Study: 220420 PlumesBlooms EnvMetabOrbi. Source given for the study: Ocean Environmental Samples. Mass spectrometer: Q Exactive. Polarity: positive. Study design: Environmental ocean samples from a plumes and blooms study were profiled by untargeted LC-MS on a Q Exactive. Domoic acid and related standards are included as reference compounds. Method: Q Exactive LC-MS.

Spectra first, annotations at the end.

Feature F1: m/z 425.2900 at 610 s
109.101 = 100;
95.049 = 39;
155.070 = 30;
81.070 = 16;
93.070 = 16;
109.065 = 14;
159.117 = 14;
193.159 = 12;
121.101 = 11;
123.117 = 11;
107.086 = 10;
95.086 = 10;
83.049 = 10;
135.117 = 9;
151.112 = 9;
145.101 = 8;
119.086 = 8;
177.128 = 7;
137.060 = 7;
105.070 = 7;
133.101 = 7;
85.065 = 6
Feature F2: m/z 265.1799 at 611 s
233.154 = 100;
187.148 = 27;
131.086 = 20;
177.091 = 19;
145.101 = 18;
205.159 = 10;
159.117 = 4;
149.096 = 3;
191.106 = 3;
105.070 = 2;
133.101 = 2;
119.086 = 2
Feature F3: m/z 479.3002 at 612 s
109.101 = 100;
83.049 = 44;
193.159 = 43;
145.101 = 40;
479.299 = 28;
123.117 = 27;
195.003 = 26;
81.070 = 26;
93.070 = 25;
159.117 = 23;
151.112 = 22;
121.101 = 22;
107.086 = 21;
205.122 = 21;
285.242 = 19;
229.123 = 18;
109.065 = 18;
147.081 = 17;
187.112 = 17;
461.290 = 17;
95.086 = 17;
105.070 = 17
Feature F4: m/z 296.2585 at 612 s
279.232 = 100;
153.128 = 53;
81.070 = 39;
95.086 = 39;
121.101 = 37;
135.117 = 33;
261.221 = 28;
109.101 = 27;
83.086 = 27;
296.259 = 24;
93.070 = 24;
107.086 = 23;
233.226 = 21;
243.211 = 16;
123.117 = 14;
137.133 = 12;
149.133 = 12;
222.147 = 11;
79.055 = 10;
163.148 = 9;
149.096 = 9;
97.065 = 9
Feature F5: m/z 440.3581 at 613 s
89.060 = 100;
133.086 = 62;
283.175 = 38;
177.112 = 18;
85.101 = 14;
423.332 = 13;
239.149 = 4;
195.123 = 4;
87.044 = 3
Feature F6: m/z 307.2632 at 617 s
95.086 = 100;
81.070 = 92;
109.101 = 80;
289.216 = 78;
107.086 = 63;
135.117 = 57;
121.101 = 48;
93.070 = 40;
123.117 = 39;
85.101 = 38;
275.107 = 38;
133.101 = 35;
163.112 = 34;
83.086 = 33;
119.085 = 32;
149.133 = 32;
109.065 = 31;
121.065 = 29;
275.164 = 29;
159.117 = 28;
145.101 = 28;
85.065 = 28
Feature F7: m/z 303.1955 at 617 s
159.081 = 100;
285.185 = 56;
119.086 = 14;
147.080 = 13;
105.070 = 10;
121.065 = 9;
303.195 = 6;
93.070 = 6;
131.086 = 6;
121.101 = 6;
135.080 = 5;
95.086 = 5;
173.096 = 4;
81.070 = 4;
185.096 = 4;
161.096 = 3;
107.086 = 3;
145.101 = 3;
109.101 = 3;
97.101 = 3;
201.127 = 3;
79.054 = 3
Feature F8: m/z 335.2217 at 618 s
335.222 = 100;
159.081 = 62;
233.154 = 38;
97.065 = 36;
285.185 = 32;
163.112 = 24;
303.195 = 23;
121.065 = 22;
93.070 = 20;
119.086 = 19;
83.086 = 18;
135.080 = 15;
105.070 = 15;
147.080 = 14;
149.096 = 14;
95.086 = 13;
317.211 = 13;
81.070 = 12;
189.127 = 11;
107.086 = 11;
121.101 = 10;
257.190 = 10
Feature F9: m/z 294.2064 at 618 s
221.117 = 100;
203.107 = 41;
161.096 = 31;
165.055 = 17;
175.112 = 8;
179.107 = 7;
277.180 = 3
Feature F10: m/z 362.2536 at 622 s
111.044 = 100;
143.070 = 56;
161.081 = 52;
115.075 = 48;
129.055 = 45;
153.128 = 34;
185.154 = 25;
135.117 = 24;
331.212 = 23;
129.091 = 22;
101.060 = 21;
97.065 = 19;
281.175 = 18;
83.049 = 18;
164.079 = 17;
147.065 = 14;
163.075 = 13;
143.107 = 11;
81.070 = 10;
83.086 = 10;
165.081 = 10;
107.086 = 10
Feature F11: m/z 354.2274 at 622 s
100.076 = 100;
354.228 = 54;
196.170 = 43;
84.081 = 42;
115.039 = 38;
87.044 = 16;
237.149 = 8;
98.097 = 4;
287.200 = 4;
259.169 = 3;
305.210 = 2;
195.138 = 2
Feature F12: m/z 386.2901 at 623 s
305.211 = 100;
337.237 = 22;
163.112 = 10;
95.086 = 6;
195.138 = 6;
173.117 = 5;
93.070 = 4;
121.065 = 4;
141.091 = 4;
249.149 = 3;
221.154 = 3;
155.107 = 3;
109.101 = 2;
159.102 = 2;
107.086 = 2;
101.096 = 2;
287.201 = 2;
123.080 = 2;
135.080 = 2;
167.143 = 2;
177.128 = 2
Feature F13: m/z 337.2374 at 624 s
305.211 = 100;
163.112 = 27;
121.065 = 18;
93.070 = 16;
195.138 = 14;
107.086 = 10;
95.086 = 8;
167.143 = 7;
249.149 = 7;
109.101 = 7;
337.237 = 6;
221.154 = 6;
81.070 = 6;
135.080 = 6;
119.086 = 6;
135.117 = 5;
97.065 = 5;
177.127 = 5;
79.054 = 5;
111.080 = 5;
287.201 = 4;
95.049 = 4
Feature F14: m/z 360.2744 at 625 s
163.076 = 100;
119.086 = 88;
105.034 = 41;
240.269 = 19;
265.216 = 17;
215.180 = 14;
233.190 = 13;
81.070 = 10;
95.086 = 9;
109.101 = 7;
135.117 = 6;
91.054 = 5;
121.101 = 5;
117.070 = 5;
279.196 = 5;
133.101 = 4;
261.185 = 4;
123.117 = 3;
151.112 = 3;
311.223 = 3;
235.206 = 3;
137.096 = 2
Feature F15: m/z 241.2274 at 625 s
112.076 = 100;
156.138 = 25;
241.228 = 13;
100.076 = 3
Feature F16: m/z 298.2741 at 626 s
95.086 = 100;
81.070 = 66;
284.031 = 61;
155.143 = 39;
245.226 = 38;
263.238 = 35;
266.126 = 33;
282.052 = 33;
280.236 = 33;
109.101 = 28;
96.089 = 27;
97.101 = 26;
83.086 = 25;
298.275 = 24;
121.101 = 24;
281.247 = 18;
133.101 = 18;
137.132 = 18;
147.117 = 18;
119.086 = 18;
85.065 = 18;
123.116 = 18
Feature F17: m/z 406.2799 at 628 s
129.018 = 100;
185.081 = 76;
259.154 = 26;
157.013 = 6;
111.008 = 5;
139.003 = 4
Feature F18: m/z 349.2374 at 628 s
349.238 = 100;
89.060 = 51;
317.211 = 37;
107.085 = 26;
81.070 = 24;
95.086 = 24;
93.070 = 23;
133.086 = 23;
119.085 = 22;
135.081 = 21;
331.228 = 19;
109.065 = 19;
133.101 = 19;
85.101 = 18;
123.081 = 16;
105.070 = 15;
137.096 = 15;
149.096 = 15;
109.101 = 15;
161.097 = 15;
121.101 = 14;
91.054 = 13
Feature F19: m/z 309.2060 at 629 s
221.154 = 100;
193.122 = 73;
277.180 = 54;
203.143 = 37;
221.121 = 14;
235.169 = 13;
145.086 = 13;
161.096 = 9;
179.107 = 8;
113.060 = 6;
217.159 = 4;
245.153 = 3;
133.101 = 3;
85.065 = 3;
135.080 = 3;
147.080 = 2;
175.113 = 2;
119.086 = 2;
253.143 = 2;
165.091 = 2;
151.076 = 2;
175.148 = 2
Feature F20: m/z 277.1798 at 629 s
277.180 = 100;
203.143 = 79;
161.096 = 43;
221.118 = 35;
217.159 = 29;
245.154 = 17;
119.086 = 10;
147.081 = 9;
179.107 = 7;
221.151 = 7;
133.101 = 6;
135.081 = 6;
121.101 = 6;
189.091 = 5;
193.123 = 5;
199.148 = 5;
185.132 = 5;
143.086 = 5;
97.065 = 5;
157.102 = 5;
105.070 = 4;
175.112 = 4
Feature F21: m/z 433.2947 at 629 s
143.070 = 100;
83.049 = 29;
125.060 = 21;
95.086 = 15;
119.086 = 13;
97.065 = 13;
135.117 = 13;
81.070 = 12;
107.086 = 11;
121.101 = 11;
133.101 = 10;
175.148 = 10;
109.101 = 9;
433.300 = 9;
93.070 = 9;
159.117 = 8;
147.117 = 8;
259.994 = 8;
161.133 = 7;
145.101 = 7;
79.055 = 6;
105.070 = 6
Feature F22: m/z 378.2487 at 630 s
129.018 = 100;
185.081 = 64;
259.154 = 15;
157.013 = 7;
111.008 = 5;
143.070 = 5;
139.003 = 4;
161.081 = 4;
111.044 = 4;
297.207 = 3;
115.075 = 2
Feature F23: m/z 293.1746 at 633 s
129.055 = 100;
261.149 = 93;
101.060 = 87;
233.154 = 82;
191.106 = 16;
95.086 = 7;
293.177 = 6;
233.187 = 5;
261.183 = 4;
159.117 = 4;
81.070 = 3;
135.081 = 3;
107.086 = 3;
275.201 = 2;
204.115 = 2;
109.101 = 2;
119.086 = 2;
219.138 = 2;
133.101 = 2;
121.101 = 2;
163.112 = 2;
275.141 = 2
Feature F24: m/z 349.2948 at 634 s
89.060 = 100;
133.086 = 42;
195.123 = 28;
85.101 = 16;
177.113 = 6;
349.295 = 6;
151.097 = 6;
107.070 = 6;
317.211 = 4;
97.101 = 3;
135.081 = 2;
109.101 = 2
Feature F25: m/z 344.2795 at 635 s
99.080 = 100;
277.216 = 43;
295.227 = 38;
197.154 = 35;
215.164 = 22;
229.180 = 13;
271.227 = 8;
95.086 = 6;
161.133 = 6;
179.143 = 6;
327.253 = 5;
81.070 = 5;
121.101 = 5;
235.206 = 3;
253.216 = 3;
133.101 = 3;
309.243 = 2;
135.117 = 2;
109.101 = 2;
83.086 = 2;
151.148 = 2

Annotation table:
F1 (425.2900): Likely formula C24H40O6 ([M+H]+, ion C24H41O6+).
F2 (265.1799): Likely formula C16H24O3 ([M+H]+, ion C16H25O3+).
F3 (479.3002): Composition C27H43O7+; not identified further.
F4 (296.2585): Composition C18H34NO2+; not identified further.
F5 (440.3581): Likely formula C22H46O7 ([M+NH4]+, ion C22H50NO7+). Likely class: Organooxygen compounds.
Structure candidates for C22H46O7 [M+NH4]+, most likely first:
  CCCCCCCCCCOCCOCCOCCOCCOCCOCCO 0.45
  CC(C)CCCCCCCOCCOCCOCCOCCOCCOCCO 0.06
  not listed 0.49
F6 (307.2632): Likely formula C20H34O2 ([M+H]+, ion C20H35O2+).
Structure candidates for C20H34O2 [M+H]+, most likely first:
  Plaunotol, CC(C)=CCCC(C)=CCCC(=CCCC(C)=CCO)CO 0.15
  Kauran-16,17-diol, CC1(C)CCCC2(C)C1CCC13CC(CCC12)C(O)(CO)C3 0.03
  not listed 0.82
F7 (303.1955): Composition C19H27O3+; not identified further.
F8 (335.2217): Composition C20H31O4+; not identified further.
F9 (294.2064): Composition C17H28NO3+; not identified further. Likely class: Benzene and substituted derivatives.
F10 (362.2536): Likely formula C18H32O6 ([M+NH4]+, ion C18H36NO6+). Likely class: Fatty Acyls.
F11 (354.2274): Tentative composition C19H32NO5+.
F12 (386.2901): Likely formula C21H36O5 ([M+NH4]+, ion C21H40NO5+).
F13 (337.2374): Composition C20H33O4+; not identified further. May be an in-source fragment of F12.
F14 (360.2744): Composition C19H38NO5+; not identified further.
F15 (241.2274): Composition C14H29N2O+; not identified further.
Structure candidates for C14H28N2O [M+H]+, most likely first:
  N,N-dibutylpiperidine-1-carboxamide, CCCCN(CCCC)C(=O)N1CCCCC1 0.30
  not listed 0.70
F16 (298.2741): Composition C18H36NO2+; not identified further. Likely class: Fatty Acyls.
Structure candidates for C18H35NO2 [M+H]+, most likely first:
  CCCCCCCCCC(=O)CCCCCCCC(N)=O (in silico) 0.17
  8-(3-octyloxiran-2-yl)octanamide, CCCCCCCCC1OC1CCCCCCCC(N)=O 0.04
  not listed 0.79
F17 (406.2799): Likely formula C20H36O7 ([M+NH4]+, ion C20H40NO7+). Likely class: Carboxylic acids and derivatives.
Structure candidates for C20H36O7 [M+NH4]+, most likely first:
  CCCCCCOC(=O)C(O)(CC(=O)OCCCC)CC(=O)OCCCC 0.28
  CCCCCCOC(=O)CC(O)(CC(=O)OCCCC)C(=O)OCCCC (in silico) 0.15
  tributyl 2-ethoxypropane-1,2,3-tricarboxylate, CCCCOC(=O)CC(CC(=O)OCCCC)(OCC)C(=O)OCCCC 0.04
  not listed 0.53
F18 (349.2374): Likely formula C21H32O4 ([M+H]+, ion C21H33O4+).
F19 (309.2060): Composition C18H29O4+; not identified further.
F20 (277.1798): Composition C17H25O3+; not identified further. Possibly an in-source product of F19.
F21 (433.2947): Composition C26H41O5+; not identified further.
F22 (378.2487): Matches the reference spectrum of Tributyl citrate. Formula C18H32O7, ion [M+NH4]+, structure CCCCOC(=O)CC(O)(CC(=O)OCCCC)C(=O)OCCCC. Compound class: Organic acids and derivatives / Carboxylic acids and derivatives.
F23 (293.1746): Likely formula C17H24O4 ([M+H]+, ion C17H25O4+).
Structure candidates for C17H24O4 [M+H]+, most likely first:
  COC(=O)CCCC(=O)c1cc(C(C)C)c(OC)cc1C 0.11
  methyl 5-(4-ethoxy-2,3,6-trimethylphenyl)-5-oxopentanoate, CCOc1cc(C)c(C(=O)CCCC(=O)OC)c(C)c1C 0.06
  not listed 0.83
F24 (349.2948): Likely formula C19H40O5 ([M+H]+, ion C19H41O5+). Likely class: Organooxygen compounds.
Structure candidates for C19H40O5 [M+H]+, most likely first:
  2-[2-[2-(2-undecoxyethoxy)ethoxy]ethoxy]ethanol, CCCCCCCCCCCOCCOCCOCCOCCO 0.43
  2-[2-[2-[2-(3-methyldecoxy)ethoxy]ethoxy]ethoxy]ethanol, CCCCCCCC(C)CCOCCOCCOCCOCCO 0.06
  2-[2-[2-[2-(2-methyldecoxy)ethoxy]ethoxy]ethoxy]ethanol, CCCCCCCCC(C)COCCOCCOCCOCCO 0.05
  2-[2-[2-[2-(9-methyldecoxy)ethoxy]ethoxy]ethoxy]ethanol, CC(C)CCCCCCCCOCCOCCOCCOCCO 0.04
  2-[2-[2-[2-(4-methyldecoxy)ethoxy]ethoxy]ethoxy]ethanol, CCCCCCC(C)CCCOCCOCCOCCOCCO 0.03
  not listed 0.39
F25 (344.2795): Composition C19H38NO4+; not identified further.
